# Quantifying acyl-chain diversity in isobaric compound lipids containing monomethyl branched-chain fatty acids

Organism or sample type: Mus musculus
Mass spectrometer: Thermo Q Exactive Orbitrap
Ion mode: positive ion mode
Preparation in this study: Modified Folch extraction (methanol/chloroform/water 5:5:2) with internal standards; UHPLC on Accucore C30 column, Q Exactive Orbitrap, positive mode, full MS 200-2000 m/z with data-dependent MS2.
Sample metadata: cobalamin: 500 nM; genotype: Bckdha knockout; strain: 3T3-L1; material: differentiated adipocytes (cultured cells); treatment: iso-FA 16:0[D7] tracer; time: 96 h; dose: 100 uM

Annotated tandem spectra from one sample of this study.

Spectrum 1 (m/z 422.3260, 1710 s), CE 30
strong (>30%): 149.0229 [C8H5O3+]
medium (5-30%): 57.0701 [C4H9+] 71.0854 [C5H11+] 102.1276 150.8664 162.9922 167.0330 [C8H7O4+] 174.9315 367.0432
Interpretation: Likely formula C25H40O4 ([M+NH4]+, ion C25H44NO4+). Likely class: Benzene and substituted derivatives.

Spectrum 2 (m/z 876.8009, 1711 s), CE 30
strong (>30%): 69.0697 [C5H9+] 81.0694 [C6H9+] 83.0853 [C6H11+] 92.0067 92.0128 95.0850 [C7H11+] 97.1011 [C7H13+] 109.1011 [C8H13+] 121.1006 [C9H13+] 577.5176 [C37H69O4+]
Interpretation: Composition C55H106NO6+; not identified further. Likely class: Glycerolipids.

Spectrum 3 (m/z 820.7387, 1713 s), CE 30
strong (>30%): 92.0087 547.4705 [C35H63O4+] 549.4834
medium (5-30%): 71.0854 [C5H11+] 81.0696 [C6H9+] 95.0852 [C7H11+] 121.1011 [C9H13+] 575.5032 [C37H67O4+] 594.8792 696.0224
Interpretation: triacylglycerol; TG 48:2; C51H94O6; [M+NH4]+. Sum composition; the individual chains are not resolved.

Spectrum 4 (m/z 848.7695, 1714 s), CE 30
strong (>30%): 81.0699 [C6H9+] 95.0854 [C7H11+] 97.1011 [C7H13+] 549.4833 575.5013 [C37H67O4+] 577.5187 [C37H69O4+]
medium (5-30%): 83.0856 [C6H11+] 109.1011 [C8H13+] 121.1012 [C9H13+] 697.7085 [C48H91NO+•]
Interpretation: Composition C53H102NO6+; not identified further. Likely class: Glycerolipids.

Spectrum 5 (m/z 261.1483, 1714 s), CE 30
strong (>30%): 149.0231 [C8H5O3+]
medium (5-30%): 57.0700 [C4H9+] 71.0854 [C5H11+]
weak (<5%): 65.0384 92.0099 121.0280
Interpretation: Composition C16H21O3+; not identified further. Likely class: Benzene and substituted derivatives.

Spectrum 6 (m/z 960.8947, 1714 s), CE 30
strong (>30%): 81.0702 [C6H9+] 92.0092 95.0857 [C7H11+] 97.1012 [C7H13+] 577.5204 661.6069 687.6246 [C45H83O4+] 689.6435 [C45H85O4+]
medium (5-30%): 69.0699 [C5H9+] 109.1011 [C8H13+]
Interpretation: Level 3: TG 58:2 | C61H114O6 | [M+NH4]+.

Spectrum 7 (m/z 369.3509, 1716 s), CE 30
strong (>30%): 81.0695 [C6H9+] 95.0853 [C7H11+] 109.1011 [C8H13+] 135.1166 [C10H15+] 147.1161 [C11H15+] 161.1320 [C12H17+] 175.1475 [C13H19+] 369.3510 [precursor]
medium (5-30%): 121.1009 [C9H13+] 149.1320 [C11H17+]
Interpretation: Composition C27H45+; not identified further. Likely class: Steroids and steroid derivatives.

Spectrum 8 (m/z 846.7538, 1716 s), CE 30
strong (>30%): 81.0699 [C6H9+] 547.4706 [C35H63O4+] 575.4999 [C37H67O4+]
medium (5-30%): 69.0701 [C5H9+] 95.0857 [C7H11+] 97.1015 [C7H13+] 121.1005 [C9H13+] 180.1117 393.2460 606.9855
Interpretation: Likely formula C53H96O6 ([M+NH4]+, ion C53H100NO6+). Likely class: Glycerolipids.
